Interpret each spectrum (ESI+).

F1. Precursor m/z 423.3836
strong (>30%): 109.1013 [C8H13+] 123.1169 [C9H15+] 95.0857 [C7H11+] 151.1482 [C11H19+] 117.0699 [C9H9+] 405.3731 [C27H49O2+ (H2O lost)] 97.1013 [C7H13+] 137.1325 [C10H17+]
medium (5-30%): 111.1169 [C8H15+] 137.0961 [C9H13O+] 121.1012 [C9H13+] 111.0806 [C7H11O+] 163.1481 [C12H19+] 139.1118 [C9H15O+] 91.0544 [C7H7+] 149.1326 [C11H17+] 135.1169 [C10H15+] 191.1794 [C14H23+]
Annotation: Composition C27H51O3+; not identified further. Elutes at 27.1 min.

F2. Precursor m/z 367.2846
strong (>30%): 367.2844 [C22H39O4+ (precursor)]
medium (5-30%): 95.0857 [C7H11+] 121.1013 [C9H13+] 97.1013 [C7H13+] 135.1169 [C10H15+] 109.1013 [C8H13+] 265.2529 [C18H33O+] 149.1325 [C11H17+] 149.0598 111.1170 [C8H15+] 123.1169 [C9H15+]
weak (<5%): 247.2422 [C18H31+] 107.0856 [C8H11+] 93.0700 [C7H9+] 163.1481 [C12H19+] 165.1639 [C12H21+] 153.1273 [C10H17O+] 151.1480 [C11H19+]
Annotation: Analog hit: MG 18:1 | [M+H-H2O]+ | delta +27.9949 | +CO. Ion formula C22H39O4+. The scaffold is a hypothesis. Elutes at 22.7 min.

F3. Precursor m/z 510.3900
strong (>30%): 104.1072 [C5H14NO+] 184.0735 [C5H15NO4P+]
medium (5-30%): 449.2408 510.3912 [C26H57NO6P+ (precursor)] 167.9799 125.0000 [C2H6O4P+]
Annotation: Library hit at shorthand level: LPC O-18:0 | C26H56NO6P | [M+H]+. (ether lysophosphatidylcholine). Elutes at 28.9 min.

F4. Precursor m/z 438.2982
strong (>30%): 266.2846 [C18H36N+] 284.2951 [C18H38NO+]
medium (5-30%): 438.2991 [C21H45NO6P+ (precursor)] 420.2874 [C21H43NO5P+ (H2O lost)] 364.2612 [C18H39NO4P+ (C3H6O2 lost)]
Annotation: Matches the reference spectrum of LPE O-16:1: C21H44NO6P, ion [M+H]+. Belongs to ether lysophosphatidylethanolamine. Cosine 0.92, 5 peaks. Elutes at 24.4 min.

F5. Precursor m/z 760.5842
strong (>30%): 184.0386 [C11H6NO2+]
medium (5-30%): 743.6559 505.2625 575.6595 742.6018 281.0229 504.2830 283.0884
weak (<5%): 547.4236 282.1256 [C14H21NO3P+] 184.8299 503.3000
Annotation: Composition C42H83NO8P+; not identified further. Likely class: Glycerophospholipids. Elutes at 24.8 min.

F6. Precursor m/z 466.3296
strong (>30%): 294.3159 [C20H40N+] 312.3266 [C20H42NO+]
medium (5-30%): 466.3301 [C23H49NO6P+ (precursor)] 448.3192 [C23H47NO5P+ (H2O lost)] 392.2930 [C20H43NO4P+ (C3H6O2 lost)]
weak (<5%): 155.0105
Annotation: C23H49NO6P+; most likely C23H48NO6P as [M+H]+. No structure assigned. Likely class: Glycerophospholipids. Elutes at 29.7 min.

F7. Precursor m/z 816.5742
strong (>30%): 184.0734 [C5H15NO4P+]
medium (5-30%): 631.5654 [C41H75O4+] 164.9202 185.0770 729.4717 [C39H70O10P+ (C5H13N lost)]
weak (<5%): 95.0856 [C7H11+] 208.0001
Annotation: C44H83NO10P+; most likely C44H82NO10P as [M+H]+. No structure assigned. Likely class: Glycerophospholipids. Elutes at 27.7 min.

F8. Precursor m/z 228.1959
strong (>30%): 175.1483 [C13H19+ (2 H2O + NH3 lost)] 210.1855 [C13H24NO+ (H2O lost)] 228.1959 [C13H26NO2+ (precursor)] 193.1589 [C13H21O+ (H2O + NH3 lost)] 95.0857 [C7H11+] 109.1014 [C8H13+]
medium (5-30%): 211.1696 [C13H23O2+ (NH3 lost)] 97.1014 [C7H13+] 133.1014 [C10H13+ (C3H13NO2 lost)] 151.1483 [C11H19+ (C2H7NO2 lost)] 119.0857 [C9H11+] 137.0962 111.0806 [C7H11O+] 147.1171 [C11H15+ (C2H11NO2 lost)] 149.1327 [C11H17+ (C2H9NO2 lost)] 123.1170 [C9H15+] 135.1170 [C10H15+ (C3H11NO2 lost)] 97.0650 [C6H9O+]
Annotation: Composition C13H26NO2+; not identified further. Likely class: Fatty Acyls. Elutes at 28.7 min.

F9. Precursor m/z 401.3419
strong (>30%): 401.3416 [C27H45O2+ (precursor)] 383.3311 [C27H43O+ (H2O lost)] 97.0650 [C6H9O+] 109.0650 [C7H9O+]
medium (5-30%): 257.1901 [C18H25O+] 271.2059 [C19H27O+] 327.2684 [C23H35O+ (C4H10O lost)] 365.3208 [C27H41+ (2 H2O lost)] 310.1354 95.0857 [C7H11+] 109.1012 [C8H13+] 123.0805 [C8H11O+] 217.1584 [C15H21O+]
weak (<5%): 253.1949 231.1743 [C16H23O+] 203.1432 [C14H19O+] 111.1169 [C8H15+] 299.2372 [C21H31O+]
Annotation: C27H45O2+; most likely C27H44O2 as [M+H]+. No structure assigned. Likely class: Steroids and steroid derivatives. Elutes at 23.8 min.
Structure candidates for C27H44O2 [M+H]+, most likely first: 8% CC(C)CC(O)CC(C)C1CCC2C3CCC4=CC(=O)CCC4(C)C3CCC12C; 6% 25-Hydroxycholest-4-en-3-one, CC(CCCC(C)(C)O)C1CCC2C3CCC4=CC(=O)CCC4(C)C3CCC12C; 86% none of these

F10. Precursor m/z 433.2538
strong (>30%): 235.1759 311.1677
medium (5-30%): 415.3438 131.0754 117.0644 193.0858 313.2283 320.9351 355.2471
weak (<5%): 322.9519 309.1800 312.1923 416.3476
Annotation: No confident match or formula. Elutes at 27.1 min.

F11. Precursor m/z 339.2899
strong (>30%): 339.2899 [C21H39O3+ (precursor)]
medium (5-30%): 95.0857 [C7H11+] 97.1013 [C7H13+] 109.1013 [C8H13+] 265.2527 [C18H33O+ (C3H6O2 lost)] 121.1013 [C9H13+] 219.1170 135.1169 [C10H15+] 149.1325 [C11H17+] 123.1169 [C9H15+] 217.1014 111.1170 [C8H15+] 247.2421 [C18H31+ (C3H8O3 lost)] 105.0336 [C7H5O+]
weak (<5%): 163.1483 [C12H19+] 91.0543 [C7H7+] 107.0857 [C8H11+] 141.0700
Annotation: Composition C21H39O3+; not identified further. Elutes at 27.2 min.

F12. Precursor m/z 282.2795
strong (>30%): 265.2522 [C18H33O+ (NH3 lost)] 247.2120
medium (5-30%): 264.2256 252.2791 212.1651 184.1700 [C11H22NO+ (C7H14 lost)]
weak (<5%): 149.1637 170.2220 198.2478 135.0584 223.0969 111.1130
Annotation: Composition C18H36NO+; not identified further. Elutes at 29.1 min.

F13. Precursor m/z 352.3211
strong (>30%): 335.2950 [C22H39O2+ (NH3 lost)] 109.1014 [C8H13+] 95.0858 [C7H11+] 352.3212 [C22H42NO2+ (precursor)]
medium (5-30%): 123.1170 [C9H15+] 142.1592 [C9H20N+] 317.2842 [C22H37O+ (H2O + NH3 lost)] 127.1119 [C8H15O+] 105.0337 [C7H5O+] 137.1326 [C10H17+] 97.1014 [C7H13+] 209.1903 [C14H25O+] 135.1170 [C10H15+] 128.1436 [C8H18N+] 121.1015 [C9H13+] 193.1593 [C13H21O+] 175.1484 [C13H19+] 265.2167 [C17H29O2+ (C5H13N lost)]
Annotation: Composition C22H42NO2+; not identified further. Elutes at 22.7 min.

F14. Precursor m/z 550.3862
strong (>30%): 184.0735 [C5H15NO4P+] 104.1072 [C5H14NO+]
medium (5-30%): 550.3871 [C28H57NO7P+ (precursor)] 532.3763 [C28H55NO6P+ (H2O lost)]
Annotation: Level 3: LPC 20:1 | C28H56NO7P | [M+H]+. Double-bond position and branching are not determined. Elutes at 26.2 min.

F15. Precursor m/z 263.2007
strong (>30%): 263.2007 [C17H27O2+ (precursor)]
medium (5-30%): 175.1119 [C12H15O+ (C5H12O lost)] 135.0805 [C9H11O+] 165.0911 [C10H13O2+ (C7H14 lost)] 151.0755 [C9H11O2+] 149.0961 [C10H13O+] 132.1384 123.1169 [C9H15+] 97.1013 [C7H13+] 161.0961 [C11H13O+] 179.1068 [C11H15O2+ (C6H12 lost)] 189.1275 [C13H17O+ (C4H10O lost)]
weak (<5%): 147.0805 [C10H11O+] 245.1902 [C17H25O+ (H2O lost)] 163.1118 [C11H15O+] 105.0336 [C7H5O+] 133.0649 [C9H9O+] 95.0857 [C7H11+]
Annotation: Composition C17H27O2+; not identified further. Elutes at 21.8 min.

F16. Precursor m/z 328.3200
strong (>30%): 310.3109 [C20H40NO+ (H2O lost)] 328.3215 [C20H42NO2+ (precursor)] 268.3002 [C18H38N+ (C2H4O2 lost)]
medium (5-30%): 117.0700 91.0544 [C7H7+] 267.2685 [C18H35O+ (C2H7NO lost)] 207.1167 105.0700 [C8H9+] 300.3157
weak (<5%): 105.0337 97.1014 129.0696
Annotation: C20H42NO2+; most likely C20H41NO2 as [M+H]+. No structure assigned. Elutes at 29.6 min.
Structure candidates for C20H41NO2 [M+H]+, most likely first: 10% N-[(2S,3R)-3-hydroxyoctadecan-2-yl]acetamide, CCCCCCCCCCCCCCCC(O)C(C)NC(C)=O; 7% N-(18-hydroxyoctadecyl)acetamide, CC(=O)NCCCCCCCCCCCCCCCCCCO; 4% NAE 18:0, CCCCCCCCCCCCCCCCCC(=O)NCCO; 79% none of these

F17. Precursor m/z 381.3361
strong (>30%): 363.3261 [C24H43O2+ (H2O lost)] 109.1014 [C8H13+] 123.1170 [C9H15+] 151.1483 [C11H19+]
medium (5-30%): 345.3154 [C24H41O+ (2 H2O lost)] 95.0857 [C7H11+] 191.1796 [C14H23+] 137.1326 [C10H17+] 163.1483 [C12H19+] 97.1013 [C7H13+] 111.1171 [C8H15+] 149.1326 [C11H17+] 111.0806 [C7H11O+] 137.0963 [C9H13O+] 139.1118 [C9H15O+] 121.1013 [C9H13+] 135.1170 [C10H15+] 221.1903 [C15H25O+]
Annotation: Level 3: related to FA 22:1, with +C2H2O (+42.0106 Da). Formula C24H44O3, [M+H]+. The link is tentative. Elutes at 22.0 min.

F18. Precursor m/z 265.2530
strong (>30%): 265.2531 [C18H33O+ (precursor)]
medium (5-30%): 247.2424 [C18H31+ (H2O lost)] 97.1014 [C7H13+] 95.0858 [C7H11+] 109.1014 [C8H13+] 135.1171 [C10H15+] 121.1015 [C9H13+] 149.1328 [C11H17+] 111.1171 [C8H15+] 123.1171 [C9H15+] 163.1484 [C12H19+]
weak (<5%): 177.1641 [C13H21+ (C5H12O lost)] 137.1326 [C10H17+] 151.1485 [C11H19+] 107.0859 [C8H11+] 191.1796 [C14H23+ (C4H10O lost)] 105.0338 165.1641 [C12H21+]
Annotation: Composition C18H33O+; not identified further. Likely class: Fatty Acyls. Elutes at 28.9 min.

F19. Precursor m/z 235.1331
strong (>30%): 105.0336 [C7H5O+] 115.0754 [C6H11O2+] 207.0803 91.0544 [C7H7+] 118.1228
medium (5-30%): 179.1067 [C11H15O2+ (C3H4O lost)] 97.0649 [C6H9O+] 165.0913 [C10H13O2+ (C4H6O lost)] 109.1012 [C8H13+] 95.0856 [C7H11+] 151.0756 [C9H11O2+ (C5H8O lost)] 235.1352 [C14H19O3+ (precursor)] 217.1950 151.1486 [C11H19+ (C3O3 lost)] 123.1167 [C9H15+] 217.1011 157.0645 [C11H9O+ (C3H10O2 lost)] 129.0700 [C10H9+]
Annotation: C14H19O3+; most likely C14H18O3 as [M+H]+. No structure assigned. Elutes at 22.6 min.
Structure candidates for C14H18O3 [M+H]+, most likely first: 11% O=C(O)C(O)(c1ccccc1)C1CCCCC1; 89% none of these

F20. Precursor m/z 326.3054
strong (>30%): 326.3058 [C20H40NO2+ (precursor)] 267.2684 [C18H35O+ (C2H5NO lost)]
medium (5-30%): 298.3108 [C19H40NO+ (CO lost)] 309.2791 [C20H37O2+ (NH3 lost)] 308.2949 [C20H38NO+ (H2O lost)] 95.0857 [C7H11+] 247.2418 [C18H31+ (C2H9NO2 lost)]
weak (<5%): 97.1012 [C7H13+] 265.2526 [C18H33O+ (C2H7NO lost)] 109.1012 [C8H13+] 308.3297 121.1013 135.1169
Annotation: C20H40NO2+; most likely C20H39NO2 as [M+H]+. No structure assigned. Elutes at 25.6 min.
Structure candidates for C20H39NO2 [M+H]+, most likely first: 21% N-(2-oxoethyl)octadecanamide, CCCCCCCCCCCCCCCCCC(=O)NCC=O; 79% none of these

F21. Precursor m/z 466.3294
strong (>30%): 294.3159 [C20H40N+] 312.3267 [C20H42NO+]
medium (5-30%): 466.3300 [C23H49NO6P+ (precursor)] 448.3191 [C23H47NO5P+ (H2O lost)] 392.2930 [C20H43NO4P+ (C3H6O2 lost)]
weak (<5%): 155.0106
Annotation: C23H49NO6P+; most likely C23H48NO6P as [M+H]+. No structure assigned. Likely class: Glycerophospholipids. Elutes at 28.7 min.

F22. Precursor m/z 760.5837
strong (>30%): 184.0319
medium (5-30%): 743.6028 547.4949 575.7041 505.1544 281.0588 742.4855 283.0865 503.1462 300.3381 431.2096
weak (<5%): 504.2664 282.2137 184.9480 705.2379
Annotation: Composition C42H83NO8P+; not identified further. Likely class: Glycerophospholipids. Elutes at 22.7 min.

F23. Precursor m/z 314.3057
strong (>30%): 296.2950 [C19H38NO+ (H2O lost)] 314.3060 [C19H40NO2+ (precursor)]
medium (5-30%): 196.1121 97.1013 [C7H13+] 111.1169 [C8H15+] 268.3002 [C18H38N+ (CH2O2 lost)] 142.1225 [C8H16NO+] 91.0544 [C7H7+] 117.0701 184.1694 [C11H22NO+] 212.2009 [C13H26NO+] 128.1072 [C7H14NO+] 114.0914 [C6H12NO+] 170.1540 [C10H20NO+] 156.1385 [C9H18NO+] 198.1853 [C12H24NO+] 226.2167 [C14H28NO+ (C5H12O lost)] 106.0651
Annotation: C19H40NO2+; most likely C19H39NO2 as [M+H]+. No structure assigned. Elutes at 29.3 min.

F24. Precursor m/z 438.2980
strong (>30%): 266.2847 [C18H36N+] 284.2953 [C18H38NO+]
medium (5-30%): 420.2877 [C21H43NO5P+ (H2O lost)] 438.2989 [C21H45NO6P+ (precursor)] 364.2614 [C18H39NO4P+ (C3H6O2 lost)]
weak (<5%): 155.0106 [C3H8O5P+]
Annotation: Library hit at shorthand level: LPE O-16:1 | C21H44NO6P | [M+H]+. Double-bond position and branching are not determined. Compound class: ether lysophosphatidylethanolamine. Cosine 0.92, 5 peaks. Elutes at 23.4 min.

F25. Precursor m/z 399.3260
strong (>30%): 399.3263 [C27H43O2+ (precursor)] 381.3158 [C27H41O+ (H2O lost)]
medium (5-30%): 245.2266 [C18H29+] 325.2531 [C23H33O+ (C4H10O lost)]
weak (<5%): 189.1639 [C14H21+] 173.0962 [C12H13O+] 109.1014 [C8H13+] 161.0962 [C11H13O+] 135.1170 [C10H15+] 149.1326 111.1171 269.1904 175.1120 95.0857 161.1327
Annotation: Composition C27H43O2+; not identified further. Likely class: Steroids and steroid derivatives. Elutes at 22.7 min.
Structure candidates, most likely first: 29% CC(CCCC(C)(C)O)C1CCC2C3CC=C4CC(=O)C=CC4(C)C3CCC12C as [M+H]+; 11% CC(C)C(O)CCC(C)C1CCC2C3C=CC4=CC(=O)CCC4(C)C3CCC12C as [M+H]+; 6% 9,10-seco-5,7,10(19),22-cholestatetraene-1,3-diol, C=C1C(=CC=C2CCCC3(C)C2CCC3C(C)C=CCC(C)C)CC(O)CC1O as [M+H]+; 3% C=C(C)CCCC(C)C1CCC2C3C(O)CC4=CC(=O)CCC4(C)C3CCC12C as [M+H]+; 3% 7alpha,24-dihydroxycholest-4-en-3-one, CC(C)C(O)CCC(C)C1CCC2C3C(O)CC4=CC(=O)CCC4(C)C3CCC12C as [M+H-H2O]+; 48% none of these

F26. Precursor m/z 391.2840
strong (>30%): 149.0234 [C8H5O3+] 109.1013 [C8H13+] 123.1169 [C9H15+] 95.0857 [C7H11+]
medium (5-30%): 97.1013 [C7H13+] 151.1482 [C11H19+] 137.1326 [C10H17+] 111.1170 [C8H15+] 149.1325 [C11H17+] 125.0961 [C8H13O+] 97.0649 [C6H9O+] 121.1014 [C9H13+] 117.0701 [C9H9+] 149.0598 [C9H9O2+] 123.0805 [C8H11O+] 148.9901 167.0008 107.0856 [C8H11+]
Annotation: C24H39O4+; most likely C24H38O4 as [M+H]+. No structure assigned. Elutes at 23.6 min.

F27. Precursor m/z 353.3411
strong (>30%): 109.1013 [C8H13+] 123.1170 [C9H15+] 151.1483 [C11H19+] 97.1013 [C7H13+] 111.1170 [C8H15+] 95.0857 [C7H11+] 137.1326 [C10H17+]
medium (5-30%): 149.1326 [C11H17+] 191.1796 [C14H23+] 127.1118 [C8H15O+] 165.1638 [C12H21+] 125.1326 [C9H17+] 135.1169 [C10H15+] 177.1640 [C13H21+] 121.1012 [C9H13+] 193.1951 [C14H25+] 163.1483 [C12H19+] 179.1796 [C13H23+]
Annotation: C23H45O2+; most likely C23H44O2 as [M+H]+. No structure assigned. Elutes at 25.2 min.

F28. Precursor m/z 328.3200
strong (>30%): 328.3221 [C20H42NO2+ (precursor)] 267.2685 [C18H35O+ (C2H7NO lost)]
medium (5-30%): 310.3112 [C20H40NO+ (H2O lost)] 105.0336 90.0915 [C4H12NO+]
weak (<5%): 268.2999 [C18H38N+ (C2H4O2 lost)] 310.3438 91.0545 [C7H7+] 129.0699 207.1177 208.1196 105.0698 [C8H9+] 206.1040 106.0373 298.3116 [C19H40NO+ (CH2O lost)] 282.3167 254.2484 232.1201
Annotation: C20H42NO2+; most likely C20H41NO2 as [M+H]+. No structure assigned. Elutes at 28.0 min.

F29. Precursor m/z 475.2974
strong (>30%): 363.1718 [C20H28O4P+] 307.1092 [C16H20O4P+]
medium (5-30%): 419.2344 [C24H36O4P+ (C4H8 lost)] 105.0336 [C7H5O+] 117.0699 [C9H9+] 91.0543 [C7H7+] 193.1010 [C15H13+] 235.1233 129.0699 [C10H9+] 131.0855 [C10H11+] 251.0467 [C12H12O4P+]
weak (<5%): 414.2446 205.1003 237.1284 105.0696
Annotation: C28H44O4P+; most likely C28H43O4P as [M+H]+. No structure assigned. Likely class: Organic phosphoric acids and derivatives. Elutes at 22.2 min.
Structure candidates for C28H43O4P [M+H]+, most likely first: 33% bis(2,4-ditert-butylphenyl) hydrogen phosphate, CC(C)(C)c1ccc(OP(=O)(O)Oc2ccc(C(C)(C)C)cc2C(C)(C)C)c(C(C)(C)C)c1; 67% none of these

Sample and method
Species: Homo sapiens
Acquired on: LTQ Orbitrap Velos
Treatment: mock infection
Method: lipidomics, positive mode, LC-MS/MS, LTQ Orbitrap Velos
Extract: MPLEx chloroform/methanol, lipid phase
Time: 36 h
Material: primary human airway epithelial cells
Project: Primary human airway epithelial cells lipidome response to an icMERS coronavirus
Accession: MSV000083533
